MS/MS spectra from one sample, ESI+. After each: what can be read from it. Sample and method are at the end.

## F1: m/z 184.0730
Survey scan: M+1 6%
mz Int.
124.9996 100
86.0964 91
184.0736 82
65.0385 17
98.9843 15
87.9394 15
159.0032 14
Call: C5H15NO4P, seen as [M]+; assigned to Phosphocholine, C[N+](C)(C)CCOP(=O)([O-])O. (p = 0.93). Eluted at 992 s. Energy setting: 50.
Structure candidates for C5H14NO4P [M]+, most likely first: Phosphocholine, C[N+](C)(C)CCOP(=O)([O-])O (0.93) | something else (0.07)
Annotated peaks: 65.0385: C5H5+ | 86.0964: C5H12N+ (loss of H3PO4) | 98.9843: H4O4P+ (loss of C5H11N) | 124.9996: C2H6O4P+ (loss of C3H9N) | 184.0736: C5H15NO4P+ (precursor)

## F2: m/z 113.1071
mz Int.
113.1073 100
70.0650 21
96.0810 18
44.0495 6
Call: Ion formula C6H13N2+; adduct and structure open. (p = 1.00). Eluted at 993 s. Energy setting: 50.
Structure candidates for C6H12N2 [M+H]+, most likely first: 2,4,5-trimethyl-2,3-dihydro-1H-imidazole, CC1=C(C)NC(C)N1 (0.06) | 5,6-dimethyl-1,2,3,6-tetrahydropyrazine, CC1=NCCNC1C (0.06) | 1,2,3,6,7,8-hexahydro-1,4-diazocine, C1=NCCNCCC1 (0.06) | 1-[(2R)-pyrrolidin-2-yl]ethanimine, CC(=N)C1CCCN1 (0.03) | something else (0.79)
Annotated peaks: 44.0495: C2H6N+ (loss of C4H7N) | 70.0650: C4H8N+ (loss of C2H5N) | 96.0810: C6H10N+ (loss of NH3) | 113.1073: C6H13N2+ (precursor)

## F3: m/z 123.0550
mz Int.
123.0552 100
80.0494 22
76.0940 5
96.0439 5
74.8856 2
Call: Ion C6H7N2O+, likely [M+H]+ of C6H6N2O; structure open. (p = 0.93). Eluted at 994 s. Energy setting: 50.
Structure candidates for C6H6N2O [M+H]+, most likely first: Nicotinamide, NC(=O)c1cccnc1 (0.49) | Isonicotinamide, NC(=O)c1ccncc1 (0.36) | something else (0.15)
Annotated peaks: 80.0494: C5H6N+ (loss of HNCO) | 96.0439: C5H6NO+ (loss of HCN) | 123.0552: C6H7N2O+ (precursor)

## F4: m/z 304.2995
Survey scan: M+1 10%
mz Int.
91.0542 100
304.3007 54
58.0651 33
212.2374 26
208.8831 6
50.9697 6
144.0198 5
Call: Ion formula C21H38N+; adduct and structure open. Likely class: Benzene and substituted derivatives. (p = 1.00). Eluted at 994 s. Energy setting: 50.
Annotated peaks: 58.0651: C3H8N+ | 91.0542: C7H7+ | 212.2374: C14H30N+ (loss of C7H8) | 304.3007: C21H38N+ (precursor)

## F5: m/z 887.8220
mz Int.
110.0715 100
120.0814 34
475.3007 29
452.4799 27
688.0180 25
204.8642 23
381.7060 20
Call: Not annotated. Eluted at 995 s. Energy setting: 50.

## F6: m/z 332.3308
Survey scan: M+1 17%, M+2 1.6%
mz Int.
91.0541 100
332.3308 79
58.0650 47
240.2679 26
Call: [M]+ of C23H42N: Benzyl-dimethyl-tetradecylammonium, CCCCCCCCCCCCCC[N+](C)(C)Cc1ccccc1, or an isomer much like it. Likely class: Benzene and substituted derivatives. (p = 0.96). Eluted at 995 s. Energy setting: 50.
Structure candidates for C23H42N [M]+, most likely first: Benzyl-dimethyl-tetradecylammonium, CCCCCCCCCCCCCC[N+](C)(C)Cc1ccccc1 (0.96) | something else (0.04)
Annotated peaks: 58.0650: C3H8N+ | 91.0541: C7H7+ | 240.2679: C16H34N+ (loss of C7H8) | 332.3308: C23H42N+ (precursor)

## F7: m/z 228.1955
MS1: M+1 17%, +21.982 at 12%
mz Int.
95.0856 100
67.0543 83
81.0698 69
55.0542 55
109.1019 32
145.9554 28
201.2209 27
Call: Ion formula C13H26NO2+; adduct and structure open. (p = 1.00). Eluted at 996 s. Energy setting: 50.
Annotated peaks: 55.0542: C4H7+ | 67.0543: C5H7+ | 81.0698: C6H9+ | 95.0856: C7H11+ | 109.1019: C8H13+

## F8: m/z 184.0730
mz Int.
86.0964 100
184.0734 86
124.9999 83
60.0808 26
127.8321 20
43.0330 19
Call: Ion formula C5H15NO4P+; adduct and structure open. Likely class: Organic phosphoric acids and derivatives. (p = 1.00). Eluted at 997 s. Energy setting: 50.
Annotated peaks: 60.0808: C3H10N+ | 86.0964: C5H12N+ (loss of H3PO4) | 124.9999: C2H6O4P+ (loss of C3H9N) | 184.0734: C5H15NO4P+ (precursor)

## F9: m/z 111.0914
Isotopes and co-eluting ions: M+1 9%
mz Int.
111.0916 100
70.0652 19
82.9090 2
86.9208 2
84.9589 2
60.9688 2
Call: Ion formula C6H11N2+; adduct and structure open. (p = 0.99). Eluted at 999 s. Energy setting: 50.
Annotated peaks: 70.0652: C4H8N+ (loss of C2H3N) | 111.0916: C6H11N2+ (precursor)

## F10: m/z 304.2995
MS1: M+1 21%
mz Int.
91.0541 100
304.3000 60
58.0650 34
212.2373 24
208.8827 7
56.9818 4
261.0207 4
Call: Ion formula C21H38N+; adduct and structure open. Likely class: Benzene and substituted derivatives. (p = 1.00). Eluted at 999 s. Energy setting: 50.
Annotated peaks: 58.0650: C3H8N+ | 91.0541: C7H7+ | 212.2373: C14H30N+ (loss of C7H8) | 304.3000: C21H38N+ (precursor)

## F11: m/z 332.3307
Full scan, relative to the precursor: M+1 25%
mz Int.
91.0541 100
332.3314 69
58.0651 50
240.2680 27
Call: [M]+ of C23H42N: Benzyl-dimethyl-tetradecylammonium, CCCCCCCCCCCCCC[N+](C)(C)Cc1ccccc1, or an isomer much like it. Likely class: Benzene and substituted derivatives. (p = 0.97). Eluted at 1000 s. Energy setting: 50.
Structure candidates for C23H42N [M]+, most likely first: Benzyl-dimethyl-tetradecylammonium, CCCCCCCCCCCCCC[N+](C)(C)Cc1ccccc1 (0.97) | something else (0.03)
Annotated peaks: 58.0651: C3H8N+ | 91.0541: C7H7+ | 240.2680: C16H34N+ (loss of C7H8) | 332.3314: C23H42N+ (precursor)

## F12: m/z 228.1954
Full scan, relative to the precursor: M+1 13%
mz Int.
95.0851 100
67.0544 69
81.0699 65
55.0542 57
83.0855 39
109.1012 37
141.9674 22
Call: Ion formula C13H26NO2+; adduct and structure open. (p = 1.00). Eluted at 1001 s. Energy setting: 50.
Annotated peaks: 55.0542: C4H7+ | 67.0544: C5H7+ | 81.0699: C6H9+ | 83.0855: C6H11+ | 95.0851: C7H11+ | 109.1012: C8H13+

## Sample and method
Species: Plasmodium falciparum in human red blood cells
Instrument: Thermo Orbitrap Exploris 240
Time: 12 h
Dose: 41 µM
Strain: PfD7-GFP
Health: infected
Material: red blood cells
Sample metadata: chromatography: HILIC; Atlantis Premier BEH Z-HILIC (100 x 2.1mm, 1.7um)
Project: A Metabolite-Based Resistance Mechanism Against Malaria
